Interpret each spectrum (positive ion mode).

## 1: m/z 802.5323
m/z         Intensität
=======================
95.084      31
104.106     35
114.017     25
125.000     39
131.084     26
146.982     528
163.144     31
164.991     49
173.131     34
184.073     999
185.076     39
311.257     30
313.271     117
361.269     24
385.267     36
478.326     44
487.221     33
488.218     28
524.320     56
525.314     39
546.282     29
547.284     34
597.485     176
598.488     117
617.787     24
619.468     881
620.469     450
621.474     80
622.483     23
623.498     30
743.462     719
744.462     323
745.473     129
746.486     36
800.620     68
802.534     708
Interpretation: Ion formula C44H78NNaO8P+; adduct and structure open. Class: Glycerophospholipids. RT 778 s.
Peak formulas, by exact mass: 146.982 C2H5NaO4P+ | 164.991 C2H7NaO5P+ | 313.271 C19H37O3+ | 598.488 C33H70NNaO4P+ | 743.462 C41H69NaO8P+ | 745.473 C41H71NaO8P+ | 802.534 precursor

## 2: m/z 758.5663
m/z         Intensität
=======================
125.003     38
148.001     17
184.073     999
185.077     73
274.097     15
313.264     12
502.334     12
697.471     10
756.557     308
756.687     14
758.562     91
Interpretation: phosphatidylcholine; PC 34:2; C42H80NO8P; [M+H]+. RT 744 s.
Peak formulas, by exact mass: 184.073 C5H15NO4P+ | 758.562 precursor

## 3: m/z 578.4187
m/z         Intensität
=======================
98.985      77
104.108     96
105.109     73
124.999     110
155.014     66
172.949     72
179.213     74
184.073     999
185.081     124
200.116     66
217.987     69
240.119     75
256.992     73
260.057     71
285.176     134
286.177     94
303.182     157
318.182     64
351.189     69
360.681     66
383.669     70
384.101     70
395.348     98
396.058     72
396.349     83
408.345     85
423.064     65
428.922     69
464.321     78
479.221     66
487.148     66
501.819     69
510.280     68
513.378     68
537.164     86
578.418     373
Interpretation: Fragments are those of a lysophosphatidylcholine. Mass fits LPC 22:1, C30H60NO7P, as [M+H]+. RT 620 s.
Peak formulas, by exact mass: 98.985 H4O4P+ | 104.108 C5H14NO+ | 124.999 C2H6O4P+ | 184.073 C5H15NO4P+ | 185.081 C9H13O4+ | 286.177 C11H29NO5P+ | 318.182 C15H29NO4P+ | 395.348 C25H47O3+ | 396.349 C24H46NO3+ | 408.345 C25H46NO3+ | 578.418 precursor

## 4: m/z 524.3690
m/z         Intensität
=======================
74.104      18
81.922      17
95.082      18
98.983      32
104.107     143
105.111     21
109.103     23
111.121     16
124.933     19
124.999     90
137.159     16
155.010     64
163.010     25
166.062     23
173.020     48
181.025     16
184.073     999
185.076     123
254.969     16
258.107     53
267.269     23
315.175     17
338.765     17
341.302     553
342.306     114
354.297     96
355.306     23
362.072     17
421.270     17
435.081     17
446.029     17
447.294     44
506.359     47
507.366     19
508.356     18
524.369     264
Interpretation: lysophosphatidylcholine; LPC 18:0; C26H54NO7P; [M+H]+. RT 597 s.
Peak formulas, by exact mass: 104.107 C5H14NO+ | 124.999 C2H6O4P+ | 155.010 C3H8O5P+ | 173.020 C3H10O6P+ | 184.073 C5H15NO4P+ | 341.302 C21H41O3+ | 506.359 C26H53NO6P+ | 524.369 precursor

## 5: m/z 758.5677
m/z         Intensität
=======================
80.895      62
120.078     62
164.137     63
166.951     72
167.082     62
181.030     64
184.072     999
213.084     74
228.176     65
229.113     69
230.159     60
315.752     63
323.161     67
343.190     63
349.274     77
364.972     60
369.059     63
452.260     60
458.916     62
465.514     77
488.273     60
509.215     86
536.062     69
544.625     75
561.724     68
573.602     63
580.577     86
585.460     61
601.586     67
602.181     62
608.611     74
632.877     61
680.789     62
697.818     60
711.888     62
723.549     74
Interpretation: Level 3: PC 34:2 | C42H80NO8P | [M+H]+. RT 603 s.
Peak formulas, by exact mass: 167.082 C6H16O3P+ | 184.072 C5H15NO4P+ | 349.274 C22H37O3+ | 488.273 C24H43NO7P+ | 585.460 C34H66O5P+

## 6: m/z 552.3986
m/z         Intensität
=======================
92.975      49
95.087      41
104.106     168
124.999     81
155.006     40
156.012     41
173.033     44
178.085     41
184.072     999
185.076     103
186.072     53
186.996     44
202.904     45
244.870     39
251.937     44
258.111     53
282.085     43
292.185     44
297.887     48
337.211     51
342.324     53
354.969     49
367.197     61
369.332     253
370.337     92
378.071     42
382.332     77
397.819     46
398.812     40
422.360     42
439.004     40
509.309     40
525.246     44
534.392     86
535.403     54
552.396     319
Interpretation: Level 3: LPC 20:0 | C28H58NO7P | [M+H]+. RT 610 s.
Peak formulas, by exact mass: 104.106 C5H14NO+ | 124.999 C2H6O4P+ | 178.085 C10H12NO2+ | 184.072 C5H15NO4P+ | 337.211 C16H34O5P+ | 382.332 C23H44NO3+ | 422.360 C26H48NO3+ | 534.392 C28H57NO6P+ | 552.396 precursor

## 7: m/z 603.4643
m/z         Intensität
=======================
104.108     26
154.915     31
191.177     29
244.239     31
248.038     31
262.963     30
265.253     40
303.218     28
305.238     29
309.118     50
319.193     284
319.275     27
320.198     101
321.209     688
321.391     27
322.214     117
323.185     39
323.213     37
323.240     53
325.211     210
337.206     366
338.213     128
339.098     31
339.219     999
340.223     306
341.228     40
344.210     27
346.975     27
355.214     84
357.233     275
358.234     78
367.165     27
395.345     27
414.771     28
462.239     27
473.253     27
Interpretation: No annotation. RT 688 s.

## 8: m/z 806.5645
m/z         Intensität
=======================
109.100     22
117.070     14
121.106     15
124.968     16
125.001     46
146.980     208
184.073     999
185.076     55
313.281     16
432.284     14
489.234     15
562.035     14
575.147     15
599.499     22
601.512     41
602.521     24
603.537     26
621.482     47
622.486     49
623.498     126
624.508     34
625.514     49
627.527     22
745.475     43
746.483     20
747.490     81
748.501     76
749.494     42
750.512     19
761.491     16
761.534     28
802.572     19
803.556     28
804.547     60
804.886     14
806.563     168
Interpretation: Ion C46H81NO8P+, likely [M+H]+ of C46H80NO8P; structure open. Class: Glycerophospholipids. RT 821 s.
Peak formulas, by exact mass: 184.073 C5H15NO4P+ | 747.490 C43H72O8P+ | 806.563 precursor

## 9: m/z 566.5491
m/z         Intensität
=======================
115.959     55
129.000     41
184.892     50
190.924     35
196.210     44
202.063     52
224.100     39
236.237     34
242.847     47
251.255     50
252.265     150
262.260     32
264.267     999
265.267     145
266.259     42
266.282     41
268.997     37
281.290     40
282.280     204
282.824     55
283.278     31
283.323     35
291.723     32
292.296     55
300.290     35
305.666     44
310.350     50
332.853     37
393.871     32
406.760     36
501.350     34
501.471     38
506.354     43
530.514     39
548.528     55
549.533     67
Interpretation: Fragments are those of a ceramide. Mass fits Cer 18:1;O2/18:0, C36H71NO3, as [M+H]+. RT 852 s.
Peak formulas, by exact mass: 264.267 C18H34N+ | 266.282 C18H36N+ | 282.280 C18H36NO+

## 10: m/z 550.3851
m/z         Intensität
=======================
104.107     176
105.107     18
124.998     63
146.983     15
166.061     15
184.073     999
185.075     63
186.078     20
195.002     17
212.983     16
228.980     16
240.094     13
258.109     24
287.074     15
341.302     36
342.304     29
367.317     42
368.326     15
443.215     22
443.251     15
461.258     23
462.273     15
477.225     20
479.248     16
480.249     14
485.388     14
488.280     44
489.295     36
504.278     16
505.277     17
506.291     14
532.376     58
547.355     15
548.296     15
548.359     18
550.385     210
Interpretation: Level 3: LPC 20:1 | C28H56NO7P | [M+H]+. RT 579 s.
Peak formulas, by exact mass: 104.107 C5H14NO+ | 124.998 C2H6O4P+ | 184.073 C5H15NO4P+ | 367.317 C23H43O3+ | 532.376 C28H55NO6P+ | 550.385 precursor

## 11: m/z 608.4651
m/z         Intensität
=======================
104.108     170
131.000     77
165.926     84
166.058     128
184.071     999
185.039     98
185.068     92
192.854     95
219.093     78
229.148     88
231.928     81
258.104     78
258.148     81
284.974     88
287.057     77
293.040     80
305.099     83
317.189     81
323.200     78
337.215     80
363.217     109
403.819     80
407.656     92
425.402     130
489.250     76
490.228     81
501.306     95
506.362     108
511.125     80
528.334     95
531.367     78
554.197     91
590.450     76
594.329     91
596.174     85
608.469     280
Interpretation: LPC 24:0, C32H66NO7P, [M+H]+; lysophosphatidylcholine by its class-specific fragments. RT 708 s.
Peak formulas, by exact mass: 337.215 C16H34O5P+ | 506.362 C26H53NO6P+ | 590.450 C32H65NO6P+ | 608.469 precursor

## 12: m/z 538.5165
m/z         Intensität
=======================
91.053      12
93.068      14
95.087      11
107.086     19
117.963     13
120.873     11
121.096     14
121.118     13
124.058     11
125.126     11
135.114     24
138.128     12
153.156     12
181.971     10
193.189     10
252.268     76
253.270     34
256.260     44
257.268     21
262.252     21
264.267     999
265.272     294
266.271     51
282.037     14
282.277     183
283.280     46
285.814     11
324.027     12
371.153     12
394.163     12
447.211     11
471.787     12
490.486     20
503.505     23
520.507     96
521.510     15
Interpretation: [M+H]+ of Cer 18:1;O2/16:0, C34H67NO3 (rule-based lipid annotation). RT 826 s.
Peak formulas, by exact mass: 252.268 C17H34N+ | 264.267 C18H34N+ | 282.277 C18H36NO+ | 520.507 C34H66NO2+

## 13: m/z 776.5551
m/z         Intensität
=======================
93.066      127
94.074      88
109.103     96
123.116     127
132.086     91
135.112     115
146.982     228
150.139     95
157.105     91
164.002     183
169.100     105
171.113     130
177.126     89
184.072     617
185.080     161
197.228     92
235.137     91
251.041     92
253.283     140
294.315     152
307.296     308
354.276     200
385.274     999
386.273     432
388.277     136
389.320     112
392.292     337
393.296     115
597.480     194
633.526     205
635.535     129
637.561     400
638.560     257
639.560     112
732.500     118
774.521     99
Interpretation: Ion formula C45H79NO7P+; adduct and structure open. Class: Glycerophospholipids. RT 824 s.
Peak formulas, by exact mass: 123.116 C9H15+ | 169.100 C13H13+ | 177.126 C12H17O+ | 184.072 C5H15NO4P+ | 185.080 C9H13O4+ | 294.315 C20H40N+ | 633.526 C43H69O3+ | 732.500 C42H71NO7P+

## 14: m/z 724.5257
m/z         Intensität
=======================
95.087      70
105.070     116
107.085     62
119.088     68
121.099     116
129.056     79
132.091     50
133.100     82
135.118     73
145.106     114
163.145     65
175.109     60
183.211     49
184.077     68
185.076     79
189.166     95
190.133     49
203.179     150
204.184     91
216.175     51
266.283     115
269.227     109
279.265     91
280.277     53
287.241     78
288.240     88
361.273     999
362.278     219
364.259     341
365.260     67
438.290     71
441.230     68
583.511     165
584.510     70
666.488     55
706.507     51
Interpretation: Ion formula C41H75NO7P+; adduct and structure open. Class: Glycerophospholipids. RT 802 s.
Peak formulas, by exact mass: 105.070 C8H9+ | 107.085 C8H11+ | 133.100 C10H13+ | 183.211 C13H27+ | 203.179 C15H23+ | 216.175 C15H22N+ | 266.283 C18H36N+ | 269.227 C20H29+ | 361.273 C23H37O3+ | 364.259 C18H39NO4P+ | 583.511 C39H67O3+ | 666.488 C38H69NO6P+

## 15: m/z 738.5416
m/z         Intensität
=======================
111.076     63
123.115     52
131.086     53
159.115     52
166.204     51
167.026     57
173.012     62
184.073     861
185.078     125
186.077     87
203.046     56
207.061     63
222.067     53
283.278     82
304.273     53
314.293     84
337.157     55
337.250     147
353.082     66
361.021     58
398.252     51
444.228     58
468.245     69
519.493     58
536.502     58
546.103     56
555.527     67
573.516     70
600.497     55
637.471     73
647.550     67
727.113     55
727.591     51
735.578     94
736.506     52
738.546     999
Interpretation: [M+H]+ of PC O-34:5, C42H76NO7P (rule-based lipid annotation). RT 765 s.
Peak formulas, by exact mass: 131.086 C10H11+ | 184.073 C5H15NO4P+ | 203.046 C8H12O4P+ | 536.502 C34H66NO3+ | 600.497 C38H66NO4+ | 637.471 C41H66O3P+ | 647.550 C41H76O3P+ | 738.546 precursor

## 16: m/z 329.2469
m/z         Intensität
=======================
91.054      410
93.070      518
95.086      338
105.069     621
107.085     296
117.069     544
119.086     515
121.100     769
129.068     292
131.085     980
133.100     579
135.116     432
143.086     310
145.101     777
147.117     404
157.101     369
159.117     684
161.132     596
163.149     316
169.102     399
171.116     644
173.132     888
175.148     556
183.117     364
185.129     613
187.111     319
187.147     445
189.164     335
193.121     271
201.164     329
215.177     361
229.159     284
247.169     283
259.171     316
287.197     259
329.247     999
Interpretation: Ion formula C22H33O2+; adduct and structure open. RT 648 s.
Peak formulas, by exact mass: 91.054 C7H7+ | 93.070 C7H9+ | 95.086 C7H11+ | 105.069 C8H9+ | 107.085 C8H11+ | 117.069 C9H9+ | 119.086 C9H11+ | 121.100 C9H13+ | 129.068 C10H9+ | 131.085 C10H11+ | 133.100 C10H13+ | 135.116 C10H15+ | 143.086 C11H11+ | 145.101 C11H13+ | 147.117 C11H15+ | 157.101 C12H13+ | 159.117 C12H15+ | 161.132 C12H17+ | 169.102 C13H13+ | 171.116 C13H15+ | 173.132 C13H17+ | 175.148 C13H19+ | 183.117 C14H15+ | 187.111 C13H15O+ | 187.147 C14H19+ | 189.164 C14H21+ | 193.121 C12H17O2+ | 201.164 C15H21+ | 215.177 C16H23+ | 229.159 C16H21O+ | 247.169 C16H23O2+ | 329.247 precursor

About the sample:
Sample origin: Mus musculus
Acquired on: maXis
Preparation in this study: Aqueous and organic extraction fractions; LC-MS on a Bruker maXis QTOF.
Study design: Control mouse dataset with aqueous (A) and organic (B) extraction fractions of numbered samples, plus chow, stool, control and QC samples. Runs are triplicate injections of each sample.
This injection: extract: aqueous
Title: Mouse dataset
Keywords: Mouse
